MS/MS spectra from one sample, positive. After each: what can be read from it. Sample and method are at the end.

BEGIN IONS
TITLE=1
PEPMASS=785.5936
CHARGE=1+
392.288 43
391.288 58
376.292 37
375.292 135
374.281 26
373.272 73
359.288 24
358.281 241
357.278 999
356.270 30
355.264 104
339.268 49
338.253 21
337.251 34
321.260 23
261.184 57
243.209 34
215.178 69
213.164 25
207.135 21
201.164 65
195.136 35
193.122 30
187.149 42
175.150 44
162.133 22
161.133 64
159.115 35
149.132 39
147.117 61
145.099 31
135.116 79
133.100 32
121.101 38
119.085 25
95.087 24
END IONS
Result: Ion formula C48H81O8+; adduct and structure open. Likely class: Steroids and steroid derivatives. Confidence 1.00. RT = 3.8 min.
Chance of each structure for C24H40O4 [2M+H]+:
  Deoxycholic acid, CC(CCC(=O)O)C1CCC2C3CCC4CC(O)CCC4(C)C3CC(O)C12C: 0.30
  ChenoDeoxyCholic acid, CC(CCC(=O)O)C1CCC2C3C(O)CC4CC(O)CCC4(C)C3CCC12C: 0.13
  Hyodeoxycholic acid, CC(CCC(=O)O)C1CCC2C3CC(O)C4CC(O)CCC4(C)C3CCC12C: 0.05
  CC(CCC(=O)O)C1CCC2C3CCC4CC(O)CCC4(C)C3C(O)CC12C: 0.04
  1beta,3alpha-Dihydroxy-5beta-cholan-24-oic Acid, CC(CCC(=O)O)C1CCC2C3CCC4CC(O)CC(O)C4(C)C3CCC12C: 0.03
  something else: 0.45
Peaks:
  135.116: C10H15+
  147.117: C11H15+
  161.133: C12H17+
  201.164: C15H21+
  215.178: C16H23+
  261.184: C17H25O2+
  339.268: C24H35O+
  357.278: C24H37O2+
  373.272: C24H37O3+

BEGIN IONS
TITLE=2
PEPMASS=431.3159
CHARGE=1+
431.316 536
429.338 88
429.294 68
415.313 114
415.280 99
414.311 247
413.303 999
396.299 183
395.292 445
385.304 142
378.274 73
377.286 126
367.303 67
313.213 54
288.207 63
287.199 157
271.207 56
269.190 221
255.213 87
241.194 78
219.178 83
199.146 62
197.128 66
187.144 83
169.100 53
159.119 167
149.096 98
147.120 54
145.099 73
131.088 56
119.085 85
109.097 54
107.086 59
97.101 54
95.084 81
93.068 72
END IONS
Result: Ion formula C27H43O4+; adduct and structure open. Confidence 1.00. RT = 3.7 min.
Peaks:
  95.084: C7H11+
  97.101: C7H13+
  107.086: C8H11+
  119.085: C9H11+
  149.096: C10H13O+
  169.100: C13H13+
  241.194: C18H25+
  269.190: C19H25O+
  287.199: C19H27O2+
  313.213: C21H29O2+
  395.292: C27H39O2+ (2 H2O lost)
  396.299: C27H40O2+•
  413.303: C27H41O3+ (H2O lost)
  414.311: C27H42O3+•
  431.316: precursor

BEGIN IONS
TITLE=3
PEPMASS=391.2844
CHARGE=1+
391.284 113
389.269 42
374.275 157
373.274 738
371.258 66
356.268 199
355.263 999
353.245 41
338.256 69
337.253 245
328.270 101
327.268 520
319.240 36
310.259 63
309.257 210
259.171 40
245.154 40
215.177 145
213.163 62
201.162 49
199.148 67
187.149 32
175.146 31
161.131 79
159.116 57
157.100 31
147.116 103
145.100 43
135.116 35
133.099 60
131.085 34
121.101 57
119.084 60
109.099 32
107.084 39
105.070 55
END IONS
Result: Ion formula C24H39O4+; adduct and structure open. Likely class: Steroids and steroid derivatives. Confidence 1.00. RT = 3.7 min.
Peaks:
  105.070: C8H9+
  119.084: C9H11+
  121.101: C9H13+
  145.100: C11H13+
  147.116: C11H15+
  159.116: C12H15+
  161.131: C12H17+
  199.148: C15H19+
  201.162: C15H21+
  213.163: C16H21+
  309.257: C23H33+ (CH6O4 lost)
  327.268: C23H35O+ (CH2O2 + H2O lost)
  337.253: C24H33O+ (3 H2O lost)
  355.263: C24H35O2+ (2 H2O lost)
  373.274: C24H37O3+ (H2O lost)
  391.284: precursor

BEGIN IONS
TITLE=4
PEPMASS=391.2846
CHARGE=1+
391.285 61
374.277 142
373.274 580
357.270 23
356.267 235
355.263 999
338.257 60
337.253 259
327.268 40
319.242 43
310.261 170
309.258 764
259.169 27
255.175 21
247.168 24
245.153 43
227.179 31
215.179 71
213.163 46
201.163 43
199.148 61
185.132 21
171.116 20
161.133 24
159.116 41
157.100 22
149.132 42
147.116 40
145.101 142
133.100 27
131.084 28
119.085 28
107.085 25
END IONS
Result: Level 2: 12-Ketolithocholic acid | C24H38O4 | [M+H]+ | C(C)(CCC(=O)O)C1CCC2C3CCC4CC(O)CCC4(C)C3CC(=O)C12C. RT = 3.9 min.
Peaks:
  145.101: C11H13+
  149.132: C11H17+
  161.133: C12H17+
  199.148: C15H19+
  201.163: C15H21+
  213.163: C16H21+
  215.179: C16H23+
  227.179: C17H23+
  245.153: C16H21O2+
  247.168: C16H23O2+
  259.169: C17H23O2+
  309.258: C23H33+ (CH6O4 lost)
  319.242: C24H31+ (H8O4 lost)
  327.268: C23H35O+ (CH2O2 + H2O lost)
  337.253: C24H33O+ (3 H2O lost)
  355.263: C24H35O2+ (2 H2O lost)
  373.274: C24H37O3+ (H2O lost)
  391.285: precursor

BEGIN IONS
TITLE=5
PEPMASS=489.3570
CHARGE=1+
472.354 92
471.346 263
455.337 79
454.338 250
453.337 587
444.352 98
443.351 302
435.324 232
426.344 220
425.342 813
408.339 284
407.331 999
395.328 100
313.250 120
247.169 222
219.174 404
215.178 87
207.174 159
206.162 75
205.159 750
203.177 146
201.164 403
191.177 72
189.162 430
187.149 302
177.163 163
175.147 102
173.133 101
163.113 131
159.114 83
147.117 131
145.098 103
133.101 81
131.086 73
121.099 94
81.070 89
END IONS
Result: Ion formula C30H49O5+; adduct and structure open. Likely class: Prenol lipids. Confidence 1.00. RT = 3.7 min.
Peaks:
  81.070: C6H9+
  131.086: C10H11+
  133.101: C10H13+
  147.117: C11H15+
  173.133: C13H17+
  175.147: C13H19+
  177.163: C13H21+
  201.164: C15H21+
  205.159: C14H21O+
  207.174: C14H23O+
  215.178: C16H23+
  219.174: C15H23O+
  247.169: C16H23O2+
  313.250: C22H33O+
  395.328: C28H43O+ (C2H6O4 lost)
  407.331: C29H43O+ (CH6O4 lost)
  408.339: C29H44O+•
  425.342: C29H45O2+ (CH2O2 + H2O lost)
  435.324: C30H43O2+ (3 H2O lost)
  443.351: C29H47O3+ (CH2O2 lost)
  453.337: C30H45O3+ (2 H2O lost)
  471.346: C30H47O4+ (H2O lost)

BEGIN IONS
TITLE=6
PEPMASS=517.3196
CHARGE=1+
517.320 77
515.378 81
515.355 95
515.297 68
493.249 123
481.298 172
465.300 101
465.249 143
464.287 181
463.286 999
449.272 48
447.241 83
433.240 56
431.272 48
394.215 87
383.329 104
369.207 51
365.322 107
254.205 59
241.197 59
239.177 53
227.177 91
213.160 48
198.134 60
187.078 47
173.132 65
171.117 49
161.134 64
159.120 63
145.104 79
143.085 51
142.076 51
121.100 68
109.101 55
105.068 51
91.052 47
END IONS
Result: Ion formula C27H49O7S+; adduct and structure open. Likely class: Steroids and steroid derivatives. Confidence 0.96. RT = 3.7 min.
Chance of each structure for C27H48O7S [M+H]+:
  CC(CCCC(C)C1CCC2C1(C)CCC1C3(C)CCC(O)CC3CC(O)C12O)COS(=O)(=O)O: 0.10
  something else: 0.90
Peaks:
  109.101: C8H13+
  121.100: C9H13+
  143.085: C11H11+
  145.104: C8H17S+
  159.120: C9H19S+
  173.132: C13H17+
  187.078: C9H15O2S+
  241.197: C15H29S+
  365.322: C24H45S+
  369.207: C20H33O4S+
  433.240: C25H37O4S+ (C2H12O3 lost)
  447.241: C22H39O7S+ (C5H10 lost)
  449.272: C26H41O4S+ (CH8O3 lost)
  463.286: C27H43O4S+ (3 H2O lost)
  481.298: C27H45O5S+ (2 H2O lost)
  517.320: precursor

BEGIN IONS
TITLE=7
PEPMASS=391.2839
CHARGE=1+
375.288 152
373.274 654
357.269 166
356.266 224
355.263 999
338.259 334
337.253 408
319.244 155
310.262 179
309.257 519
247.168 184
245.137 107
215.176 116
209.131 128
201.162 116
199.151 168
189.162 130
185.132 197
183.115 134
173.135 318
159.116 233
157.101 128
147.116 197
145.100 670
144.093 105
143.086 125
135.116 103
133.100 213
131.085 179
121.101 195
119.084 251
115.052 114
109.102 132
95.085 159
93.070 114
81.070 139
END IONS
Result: C24H38O4, [M+H]+: 12-Ketolithocholic acid or an isomer (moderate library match). CC(CCC(=O)O)C1CCC2C3CCC4CC(O)CCC4(C)C3CC(=O)C12C. Compound class: Lipids and lipid-like molecules / Steroids and steroid derivatives. RT = 3.8 min.
Peaks:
  81.070: C6H9+
  93.070: C7H9+
  95.085: C7H11+
  121.101: C9H13+
  131.085: C10H11+
  135.116: C10H15+
  145.100: C11H13+
  147.116: C11H15+
  157.101: C12H13+
  159.116: C12H15+
  185.132: C14H17+
  201.162: C15H21+
  209.131: C16H17+
  309.257: C23H33+ (CH6O4 lost)
  338.259: C24H34O+•
  355.263: C24H35O2+ (2 H2O lost)
  373.274: C24H37O3+ (H2O lost)

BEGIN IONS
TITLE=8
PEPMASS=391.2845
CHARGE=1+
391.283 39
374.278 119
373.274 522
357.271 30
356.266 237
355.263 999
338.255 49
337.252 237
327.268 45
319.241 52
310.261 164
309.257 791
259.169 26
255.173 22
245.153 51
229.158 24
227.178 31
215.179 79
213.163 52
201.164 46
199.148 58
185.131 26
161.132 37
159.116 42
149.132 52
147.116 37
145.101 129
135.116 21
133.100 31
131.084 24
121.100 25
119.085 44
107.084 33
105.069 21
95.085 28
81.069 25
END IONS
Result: Putatively 12-Ketolithocholic acid (C24H38O4, [M+H]+): CC(CCC(=O)O)C1CCC2C3CCC4CC(O)CCC4(C)C3CC(=O)C12C. RT = 3.9 min.
Peaks:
  145.101: C11H13+
  149.132: C11H17+
  161.132: C12H17+
  199.148: C15H19+
  213.163: C16H21+
  215.179: C16H23+
  227.178: C17H23+
  229.158: C16H21O+
  245.153: C16H21O2+
  259.169: C17H23O2+
  309.257: C23H33+ (CH6O4 lost)
  319.241: C24H31+ (H8O4 lost)
  327.268: C23H35O+ (CH2O2 + H2O lost)
  337.252: C24H33O+ (3 H2O lost)
  355.263: C24H35O2+ (2 H2O lost)
  373.274: C24H37O3+ (H2O lost)
  391.283: precursor
